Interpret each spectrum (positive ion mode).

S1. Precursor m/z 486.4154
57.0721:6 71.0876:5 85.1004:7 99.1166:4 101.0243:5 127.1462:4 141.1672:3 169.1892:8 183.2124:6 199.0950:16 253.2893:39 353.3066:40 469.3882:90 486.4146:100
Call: C28H56NO5+; most likely C28H52O5 as [M+NH4]+. No structure assigned. Confidence 0.97. Eluted at 345 s.
Annotated peaks: 85.1004 C6H13+; 99.1166 C7H15+; 101.0243 C4H5O3+; 199.0950 C10H15O4+; 253.2893 C18H37+; 353.3066 C22H41O3+ (loss of C6H15NO2); 469.3882 C28H53O5+ (loss of NH3); 486.4146 C28H56NO5+ precursor

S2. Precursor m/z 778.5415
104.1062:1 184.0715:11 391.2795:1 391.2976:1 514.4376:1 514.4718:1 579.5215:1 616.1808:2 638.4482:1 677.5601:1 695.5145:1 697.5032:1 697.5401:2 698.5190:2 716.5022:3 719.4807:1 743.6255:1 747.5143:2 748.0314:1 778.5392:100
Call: [M+H]+ of PC 36:6, C44H76NO8P (rule-based lipid annotation). Eluted at 306 s.
Annotated peaks: 104.1062 C5H14NO+; 514.4376 C30H61NO3P+; 698.5190 C40H75O7P+•; 716.5022 C42H71NO6P+ (loss of C2H6O2); 747.5143 C43H74NO7P+•; 778.5392 C44H77NO8P+ precursor

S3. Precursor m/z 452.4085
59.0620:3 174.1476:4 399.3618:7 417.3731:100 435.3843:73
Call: Tentative composition C28H54NO3+. Confidence 0.77. Eluted at 239 s.
Annotated peaks: 174.1476 C9H20NO2+; 399.3618 C28H47O+ (loss of 2 H2O + NH3); 417.3731 C28H49O2+ (loss of H2O + NH3); 435.3843 C28H51O3+ (loss of NH3)

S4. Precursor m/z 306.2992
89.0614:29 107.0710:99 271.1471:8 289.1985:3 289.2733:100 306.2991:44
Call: C17H40NO3+; most likely C17H36O3 as [M+NH4]+. No structure assigned. Confidence 0.95. Eluted at 141 s.
Annotated peaks: 107.0710 C4H11O3+ (loss of C13H29N); 289.2733 C17H37O3+ (loss of NH3); 306.2991 C17H40NO3+ precursor
Ranked candidates for C17H36O3 [M+NH4]+: 2-(2-tridecoxyethoxy)ethanol, CCCCCCCCCCCCCOCCOCCO 44%; 2-[2-(11-methyldodecoxy)ethoxy]ethanol, CC(C)CCCCCCCCCCOCCOCCO 3%; other 53%

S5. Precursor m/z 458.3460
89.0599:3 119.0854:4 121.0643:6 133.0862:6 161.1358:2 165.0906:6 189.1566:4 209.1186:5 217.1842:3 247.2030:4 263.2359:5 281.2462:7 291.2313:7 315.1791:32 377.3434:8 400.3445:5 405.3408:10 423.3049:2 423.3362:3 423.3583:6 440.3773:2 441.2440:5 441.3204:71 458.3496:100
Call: C25H48NO6+; most likely C25H44O6 as [M+NH4]+. No structure assigned. Class: Benzene and substituted derivatives. Confidence 0.94. Eluted at 90 s.
Annotated peaks: 119.0854 C9H11+; 121.0643 C8H9O+; 165.0906 C10H13O2+; 263.2359 C18H31O+ (loss of C7H17NO5); 281.2462 C18H33O2+ (loss of C7H15NO4); 315.1791 C16H27O6+ (loss of C9H21N); 400.3445 C23H46NO4+ (loss of C2H2O2); 441.3204 C25H45O6+ (loss of NH3); 458.3496 C25H48NO6+ precursor
Ranked candidates for C25H44O6 [M+NH4]+: CCCCCCC(C)(C)c1ccc(OCCOCCOCCOCCOCCO)cc1 50%; CCCCCCCCCc1ccc(OCCOCCOCCOCCOCCO)cc1 6%; CCC(C)CCC(CC)c1ccc(OCCOCCOCCOCCOCCO)cc1 4%; CCCCCC(C)(CC)c1ccc(OCCOCCOCCOCCOCCO)cc1 4%; other 36%

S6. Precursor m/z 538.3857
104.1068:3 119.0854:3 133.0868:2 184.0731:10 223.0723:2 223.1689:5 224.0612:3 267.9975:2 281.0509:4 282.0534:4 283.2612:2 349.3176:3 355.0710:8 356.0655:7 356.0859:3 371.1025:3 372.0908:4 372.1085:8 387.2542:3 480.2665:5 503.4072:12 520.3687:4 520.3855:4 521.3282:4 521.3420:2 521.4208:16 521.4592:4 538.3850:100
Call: Level 3: LPC 19:0 | C27H56NO7P | [M+H]+. Eluted at 175 s.
Annotated peaks: 104.1068 C5H14NO+; 119.0854 C9H11+; 184.0731 C5H15NO4P+; 223.0723 C8H16O5P+; 223.1689 C14H23O2+; 283.2612 C18H35O2+; 538.3850 C27H57NO7P+ precursor

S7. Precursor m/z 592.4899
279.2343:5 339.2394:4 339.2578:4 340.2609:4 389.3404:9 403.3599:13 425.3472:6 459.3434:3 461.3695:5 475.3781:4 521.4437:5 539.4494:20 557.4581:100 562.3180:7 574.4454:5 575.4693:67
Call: C36H66NO5+; most likely C36H62O5 as [M+NH4]+. No structure assigned. Confidence 0.90. Eluted at 144 s.
Annotated peaks: 389.3404 C26H45O2+; 557.4581 C36H61O4+ (loss of H2O + NH3); 575.4693 C36H63O5+ (loss of NH3)

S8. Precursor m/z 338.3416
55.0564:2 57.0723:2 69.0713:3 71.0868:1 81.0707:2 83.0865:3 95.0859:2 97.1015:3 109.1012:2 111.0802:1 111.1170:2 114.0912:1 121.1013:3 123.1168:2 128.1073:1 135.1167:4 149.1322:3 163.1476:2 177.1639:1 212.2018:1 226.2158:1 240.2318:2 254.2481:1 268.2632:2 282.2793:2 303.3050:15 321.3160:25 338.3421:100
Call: C22H43NO, seen as [M+H]+: FA 22:1 amide. The chain is known only by its carbons and double bonds. Eluted at 269 s.
Annotated peaks: 81.0707 C6H9+; 83.0865 C6H11+; 95.0859 C7H11+; 97.1015 C7H13+; 109.1012 C8H13+; 111.0802 C7H11O+; 111.1170 C8H15+; 114.0912 C6H12NO+; 121.1013 C9H13+; 123.1168 C9H15+; 128.1073 C7H14NO+; 135.1167 C10H15+; 149.1322 C11H17+ (loss of C11H27NO); 163.1476 C12H19+ (loss of C10H25NO); 177.1639 C13H21+ (loss of C9H23NO); 212.2018 C13H26NO+ (loss of C9H18); 226.2158 C14H28NO+ (loss of C8H16); 240.2318 C15H30NO+ (loss of C7H14); 254.2481 C16H32NO+ (loss of C6H12); 303.3050 C22H39+ (loss of H2O + NH3); 321.3160 C22H41O+ (loss of NH3); 338.3421 C22H44NO+ precursor

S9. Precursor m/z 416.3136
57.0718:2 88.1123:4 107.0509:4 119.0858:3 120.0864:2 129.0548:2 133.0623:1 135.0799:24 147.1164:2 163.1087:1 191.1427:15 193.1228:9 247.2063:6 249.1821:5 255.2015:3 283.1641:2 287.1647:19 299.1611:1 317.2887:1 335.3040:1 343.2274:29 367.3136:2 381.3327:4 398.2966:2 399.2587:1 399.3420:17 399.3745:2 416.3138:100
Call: Composition C26H42NO3+; not identified further. Confidence 0.93. Eluted at 260 s.
Annotated peaks: 119.0858 C9H11+; 129.0548 C6H9O3+; 135.0799 C9H11O+; 147.1164 C11H15+; 191.1427 C13H19O+; 193.1228 C12H17O2+; 247.2063 C17H27O+ (loss of C9H15NO2); 287.1647 C18H23O3+ (loss of C8H19N); 343.2274 C22H31O3+ (loss of C4H11N); 416.3138 C26H42NO3+ precursor
Ranked candidates for C26H38O3 [M+NH4]+: CC(C)(C)c1ccc(OCCCOCCCOc2ccc(C(C)(C)C)cc2)cc1 (in silico) 11%; other 89%

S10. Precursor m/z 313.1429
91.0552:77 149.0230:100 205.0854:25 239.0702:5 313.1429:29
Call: Composition C19H21O4+; not identified further. Class: Benzene and substituted derivatives. Confidence 1.00. Eluted at 62 s.
Annotated peaks: 91.0552 C7H7+; 149.0230 C8H5O3+ (loss of C11H16O); 205.0854 C12H13O3+ (loss of C7H8O); 239.0702 C15H11O3+ (loss of C4H10O); 313.1429 C19H21O4+ precursor

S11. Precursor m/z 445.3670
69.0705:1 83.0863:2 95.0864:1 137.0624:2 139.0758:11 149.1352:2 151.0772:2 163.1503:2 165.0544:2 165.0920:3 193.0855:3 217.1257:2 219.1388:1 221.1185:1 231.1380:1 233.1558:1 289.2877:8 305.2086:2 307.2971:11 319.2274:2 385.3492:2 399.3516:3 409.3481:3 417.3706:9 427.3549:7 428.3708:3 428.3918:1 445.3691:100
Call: Composition C29H49O3+; not identified further. Confidence 0.98. Eluted at 355 s.
Annotated peaks: 69.0705 C5H9+; 83.0863 C6H11+; 95.0864 C7H11+; 139.0758 C8H11O2+; 165.0544 C9H9O3+; 193.0855 C11H13O3+; 219.1388 C14H19O2+; 221.1185 C13H17O3+; 231.1380 C15H19O2+; 289.2877 C21H37+ (loss of C8H12O3); 319.2274 C20H31O3+ (loss of C9H18); 409.3481 C29H45O+ (loss of 2 H2O); 417.3706 C28H49O2+ (loss of CO); 427.3549 C29H47O2+ (loss of H2O); 445.3691 C29H49O3+ precursor

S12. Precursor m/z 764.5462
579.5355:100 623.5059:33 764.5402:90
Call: [M+H]+ of PS 34:0, C40H78NO10P (rule-based lipid annotation). Eluted at 381 s.
Annotated peaks: 579.5355 C37H71O4+ (loss of C3H8NO6P); 764.5402 C40H79NO10P+ precursor

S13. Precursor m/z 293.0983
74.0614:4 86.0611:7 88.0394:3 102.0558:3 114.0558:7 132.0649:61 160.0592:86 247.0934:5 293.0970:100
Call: EDTA, C10H16N2O8, [M+H]+, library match (level 2). SMILES O=C(O)CN(CCN(CC(=O)O)CC(=O)O)CC(=O)O. Eluted at 21 s.
Annotated peaks: 88.0394 C3H6NO2+; 102.0558 C4H8NO2+ (loss of C6H9NO6); 114.0558 C5H8NO2+ (loss of C5H9NO6); 132.0649 C5H10NO3+ (loss of C5H7NO5); 160.0592 C6H10NO4+ (piece *CCN(CC(=O)O)CC(=O)O); 247.0934 C9H15N2O6+ (loss of CH2O2); 293.0970 C10H17N2O8+ precursor

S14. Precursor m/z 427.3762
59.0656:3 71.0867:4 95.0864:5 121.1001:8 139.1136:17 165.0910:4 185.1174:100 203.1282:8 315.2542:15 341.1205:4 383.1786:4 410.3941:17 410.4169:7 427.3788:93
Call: C26H51O4+; most likely C26H50O4 as [M+H]+. No structure assigned. Class: Fatty Acyls. Confidence 0.97. Eluted at 330 s.
Annotated peaks: 95.0864 C7H11+; 121.1001 C9H13+; 165.0910 C10H13O2+; 185.1174 C10H17O3+; 203.1282 C10H19O4+; 315.2542 C18H35O4+ (loss of C8H16); 427.3788 C26H51O4+ precursor
Ranked candidates for C26H50O4 [M+H]+: Dioctyl sebacate, CCCCCCCCOC(=O)CCCCCCCCC(=O)OCCCCCCCC 30%; bis (2ethylhexyl) sebacate, CCCCC(CC)COC(=O)CCCCCCCCC(=O)OCC(CC)CCCC 14%; bis(6-methylheptyl) decanedioate, CC(C)CCCCCOC(=O)CCCCCCCCC(=O)OCCCCCC(C)C 4%; other 52%

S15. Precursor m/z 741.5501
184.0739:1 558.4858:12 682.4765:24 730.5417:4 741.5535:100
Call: C39H79N2NaO7P+; most likely C39H79N2O7P as [M+Na]+. No structure assigned. Confidence 0.96. Eluted at 335 s.
Annotated peaks: 682.4765 C36H70NNaO7P+ (loss of C3H9N); 741.5535 C39H79N2NaO7P+ precursor

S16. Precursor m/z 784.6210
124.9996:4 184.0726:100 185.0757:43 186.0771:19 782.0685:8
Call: Composition C45H87NO7P+; not identified further. Class: Glycerophospholipids. Confidence 0.97. Eluted at 374 s.
Annotated peaks: 184.0726 C5H15NO4P+

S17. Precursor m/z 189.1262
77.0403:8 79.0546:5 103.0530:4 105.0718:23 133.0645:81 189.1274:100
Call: Composition C13H17O+; not identified further. Confidence 0.99. Eluted at 92 s.
Annotated peaks: 79.0546 C6H7+ (loss of C7H10O); 103.0530 C8H7+ (loss of C5H10O); 133.0645 C9H9O+ (loss of C4H8); 189.1274 C13H17O+ precursor
Ranked candidates for C13H16O [M+H]+: 1-(4-ethylphenyl)-3-methylbut-2-en-1-one, CCc1ccc(C(=O)C=C(C)C)cc1 12%; other 88%

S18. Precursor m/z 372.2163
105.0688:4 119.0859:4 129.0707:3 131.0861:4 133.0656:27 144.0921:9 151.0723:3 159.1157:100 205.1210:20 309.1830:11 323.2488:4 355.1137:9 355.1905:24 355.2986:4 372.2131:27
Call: C22H30NO4+; most likely C22H26O4 as [M+NH4]+. No structure assigned. Confidence 0.93. Eluted at 93 s.
Annotated peaks: 119.0859 C9H11+; 133.0656 C9H9O+; 159.1157 C12H15+; 205.1210 C13H17O2+ (loss of C9H13NO2); 309.1830 C21H25O2+ (loss of CH5NO2); 355.1905 C22H27O4+ (loss of NH3); 372.2131 C22H30NO4+ precursor

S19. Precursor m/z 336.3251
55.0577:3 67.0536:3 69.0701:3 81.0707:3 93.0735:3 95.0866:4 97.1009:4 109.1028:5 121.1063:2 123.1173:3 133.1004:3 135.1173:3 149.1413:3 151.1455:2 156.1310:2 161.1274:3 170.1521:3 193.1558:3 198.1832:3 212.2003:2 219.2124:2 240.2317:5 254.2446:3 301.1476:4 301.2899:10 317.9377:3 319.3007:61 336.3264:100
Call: Composition C22H42NO+; not identified further. Confidence 0.92. Eluted at 230 s.
Annotated peaks: 67.0536 C5H7+; 69.0701 C5H9+; 81.0707 C6H9+; 97.1009 C7H13+; 123.1173 C9H15+; 133.1004 C10H13+; 135.1173 C10H15+; 240.2317 C15H30NO+ (loss of C7H12); 301.2899 C22H37+ (loss of H2O + NH3); 319.3007 C22H39O+ (loss of NH3); 336.3264 C22H42NO+ precursor

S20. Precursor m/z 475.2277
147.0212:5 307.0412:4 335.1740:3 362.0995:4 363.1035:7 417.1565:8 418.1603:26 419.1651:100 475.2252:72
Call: No annotation. Eluted at 276 s.

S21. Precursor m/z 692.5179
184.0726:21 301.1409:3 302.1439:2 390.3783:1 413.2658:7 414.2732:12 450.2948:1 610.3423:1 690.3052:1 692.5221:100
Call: [M+H]+ of PC 29:0, C37H74NO8P (rule-based lipid annotation). Eluted at 338 s.
Annotated peaks: 184.0726 C5H15NO4P+; 301.1409 C11H26O7P+; 413.2658 C19H42O7P+; 692.5221 C37H75NO8P+ precursor

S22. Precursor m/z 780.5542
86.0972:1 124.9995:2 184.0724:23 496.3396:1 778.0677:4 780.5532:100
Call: Level 3: PC 36:5 | C44H78NO8P | [M+H]+. Sum composition; the individual chains are not resolved. Eluted at 346 s.
Annotated peaks: 124.9995 C2H6O4P+; 184.0724 C5H15NO4P+; 496.3396 C24H51NO7P+; 780.5532 C44H79NO8P+ precursor

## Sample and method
Method: reversed-phase LC-MS QTOF positive mode
Run type: pooled QC
Study: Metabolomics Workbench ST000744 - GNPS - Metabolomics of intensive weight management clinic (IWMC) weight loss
